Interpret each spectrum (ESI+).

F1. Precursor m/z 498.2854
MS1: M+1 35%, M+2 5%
tall (25-100%)	498.2856 [C29H40NO6+ precursor]
medium (5-25%)	452.2794 [C28H38NO4+]; 398.1961 [C23H28NO5+]; 272.1282 [C16H18NO3+]
short (0-5%)	480.2732; 346.2368; 334.2383 [C20H32NO3+]; 258.1120 [C15H16NO3+]; 226.1229 [C15H16NO+]; 208.1701 [C13H22NO+]; 123.0442 [C7H7O2+]; 121.0648 [C8H9O+]; 108.0809 [C7H10N+]; 107.0493 [C7H7O+]
Composition C29H40NO6+; not identified further. Retention time: 639 s. Collision energy 32.

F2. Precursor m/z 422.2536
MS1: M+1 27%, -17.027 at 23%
tall (25-100%)	422.2539 [C23H36NO6+ precursor]; 322.1648 [C17H24NO5+]
medium (5-25%)	404.2451; 391.1803; 390.1446; 276.1591 [C16H22NO3+]; 196.0968 [C10H14NO3+]; 195.0889 [C10H13NO3+•]; 107.0730 [C7H9N+•]
short (0-5%)	304.1542 [C17H22NO4+]; 233.1409; 182.0812 [C9H12NO3+]; 150.0916 [C9H12NO+]; 106.0652 [C7H8N+]
Best ion formula, uncertain: C23H36NO6+. Retention time: 639 s. Collision energy 32.

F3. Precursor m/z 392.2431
tall (25-100%)	392.2453 [C22H34NO5+ precursor]; 374.1626; 292.1545 [C16H22NO4+]; 165.0784 [C9H11NO2+•]
medium (5-25%)	356.1573; 274.1462; 246.1491 [C15H20NO2+]; 166.0865 [C9H12NO2+]; 120.0812 [C8H10N+]
short (0-5%)	390.1267; 332.1277; 190.0879; 164.0716 [C9H10NO2+]; 152.0696
Composition C22H34NO5+; not identified further. Another ion of the same compound would help confirm this. Retention time: 640 s. Collision energy 32.

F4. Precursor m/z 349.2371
tall (25-100%)	331.1617; 317.2105 [C20H29O3+]; 299.2011 [C20H27O2+]; 159.1184
medium (5-25%)	305.1438; 281.1891; 271.1645; 263.0587; 201.1292; 187.1147; 147.1169 [C11H15+]; 145.1019 [C11H13+]; 131.0870; 81.0702 [C6H9+]
Composition C21H33O4+; not identified further. Retention time: 640 s. Collision energy 32.

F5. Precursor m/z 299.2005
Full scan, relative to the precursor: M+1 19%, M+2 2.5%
tall (25-100%)	299.2007 [C20H27O2+ precursor]
medium (5-25%)	281.1898 [C20H25O+]; 201.1279 [C14H17O+]; 185.1325 [C14H17+]; 183.1166 [C14H15+]; 171.1166 [C13H15+]; 159.1167 [C12H15+]; 157.1010 [C12H13+]; 145.1013 [C11H13+]; 143.0857 [C11H11+]; 131.0862 [C10H11+]; 129.0701 [C10H9+]; 93.0701 [C7H9+]; 81.0699 [C6H9+]
Composition C20H27O2+; not identified further. Retention time: 642 s. Collision energy 32.

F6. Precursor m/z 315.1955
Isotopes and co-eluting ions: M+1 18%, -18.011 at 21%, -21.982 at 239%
tall (25-100%)	315.1952 [C20H27O3+ precursor]; 297.1850 [C20H25O2+]
medium (5-25%)	279.1736; 231.1384 [C15H19O2+]; 217.1234 [C14H17O2+]; 213.1276 [C15H17O+]; 201.1279 [C14H17O+]; 185.0967 [C13H13O+]; 173.0968 [C12H13O+]; 171.1169 [C13H15+]; 167.0859 [C13H11+]; 159.1151; 157.1013 [C12H13+]; 93.0699 [C7H9+]
Composition C20H27O3+; not identified further. Retention time: 642 s. Collision energy 32.
Ranked candidates for C20H28O4 [M+H-H2O]+: PGB3 (LMFA03010141), CCC=CCC(O)C=CC1=C(CC=CCCCC(=O)O)C(=O)CC1, p=15%; other, p=85%

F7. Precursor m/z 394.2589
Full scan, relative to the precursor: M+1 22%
tall (25-100%)	394.2591 [C22H36NO5+ precursor]; 294.1697 [C16H24NO4+]
medium (5-25%)	376.2481 [C22H34NO4+]; 248.1649 [C15H22NO2+]
short (0-5%)	348.2575; 330.2395; 280.1564; 276.1600 [C16H22NO3+]; 219.1390 [C14H19O2+]; 166.0871 [C9H12NO2+]; 120.0808 [C8H10N+]; 91.0544 [C7H7+]; 84.0807 [C5H10N+]; 81.0706 [C6H9+]
Composition C22H36NO5+; not identified further. Retention time: 642 s. Collision energy 32.

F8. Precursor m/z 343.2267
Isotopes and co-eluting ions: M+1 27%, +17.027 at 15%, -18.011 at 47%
tall (25-100%)	343.2272 [C22H31O3+ precursor]; 325.2166 [C22H29O2+]
medium (5-25%)	307.2055 [C22H27O+]; 285.1844 [C19H25O2+]; 183.1163 [C14H15+]; 171.1168 [C13H15+]; 169.1021 [C13H13+]; 157.1010 [C12H13+]; 155.0866 [C12H11+]; 145.1015 [C11H13+]; 143.0860 [C11H11+]; 131.0859 [C10H11+]; 129.0700 [C10H9+]; 81.0701 [C6H9+]
Composition C22H31O3+; not identified further. Retention time: 643 s. Collision energy 32.

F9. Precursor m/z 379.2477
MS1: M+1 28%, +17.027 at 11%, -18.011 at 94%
tall (25-100%)	377.1900; 361.2480; 343.2269 [C22H31O3+]; 325.2167 [C22H29O2+]; 307.2116; 183.1177 [C14H15+]; 171.1180 [C13H15+]; 145.1024; 143.0868; 131.0870; 99.0804 [C6H11O+]; 95.0854 [C7H11+]; 93.0702 [C7H9+]; 81.0700 [C6H9+]
Composition C22H35O5+; not identified further. Retention time: 643 s. Collision energy 32.

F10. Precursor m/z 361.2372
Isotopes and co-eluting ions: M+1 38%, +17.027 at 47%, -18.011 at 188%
tall (25-100%)	343.2279 [C22H31O3+]; 325.2173 [C22H29O2+]; 307.2046; 131.0854 [C10H11+]; 113.0594; 81.0701 [C6H9+]
medium (5-25%)	183.1175 [C14H15+]; 171.1164 [C13H15+]; 169.1021 [C13H13+]; 145.1008 [C11H13+]; 143.0869; 99.0804; 95.0860 [C7H11+]; 71.0494 [C4H7O+]
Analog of pregnenolone (CC(=O)C1CCC2C3CC=C4CC(O)CCC4(C)C3CCC12C); mass difference +43.9898, +CO2. (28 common, 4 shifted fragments) Formula C22H32O4, [M+H]+. Treat the relationship as a lead only. Retention time: 643 s. Collision energy 32.

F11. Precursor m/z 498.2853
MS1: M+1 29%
tall (25-100%)	498.2855 [C29H40NO6+ precursor]
medium (5-25%)	452.2803 [C28H38NO4+]; 398.1956 [C23H28NO5+]; 272.1273; 108.0810 [C7H10N+]
short (0-5%)	480.2682; 334.2387 [C20H32NO3+]; 258.1130 [C15H16NO3+]; 226.1229 [C15H16NO+]; 208.1696 [C13H22NO+]; 123.0446 [C7H7O2+]; 121.0648 [C8H9O+]; 118.0652 [C8H8N+]; 107.0492 [C7H7O+]
Composition C29H40NO6+; not identified further. Retention time: 643 s. Collision energy 32.

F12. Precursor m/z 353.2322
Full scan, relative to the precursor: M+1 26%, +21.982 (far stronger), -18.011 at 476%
tall (25-100%)	317.2105 [C20H29O3+]; 299.2001 [C20H27O2+]; 99.0805 [C6H11O+]; 81.0700 [C6H9+]
medium (5-25%)	335.2221 [C20H31O4+]; 281.1906 [C20H25O+]; 271.2054 [C19H27O+]; 219.1382 [C14H19O2+]; 205.1233 [C13H17O2+]; 201.1263; 131.0861 [C10H11+]; 107.0494 [C7H7O+]; 95.0856 [C7H11+]; 93.0700 [C7H9+]
Composition C20H33O5+; not identified further. Retention time: 644 s. Collision energy 32.

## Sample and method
Organism: Homo sapiens
Instrument: Thermo Q Exactive HF-X Orbitrap
Study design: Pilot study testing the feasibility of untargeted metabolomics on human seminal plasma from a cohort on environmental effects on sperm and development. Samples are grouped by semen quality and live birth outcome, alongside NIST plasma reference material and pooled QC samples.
Run details: birth outcome: Live birth; clinical group: low semen quality; material: seminal plasma; chromatography: Reversed phase; Acquity UPLC HSS T3 C18 (100 x 2.1mm, 1.8um)
Dataset: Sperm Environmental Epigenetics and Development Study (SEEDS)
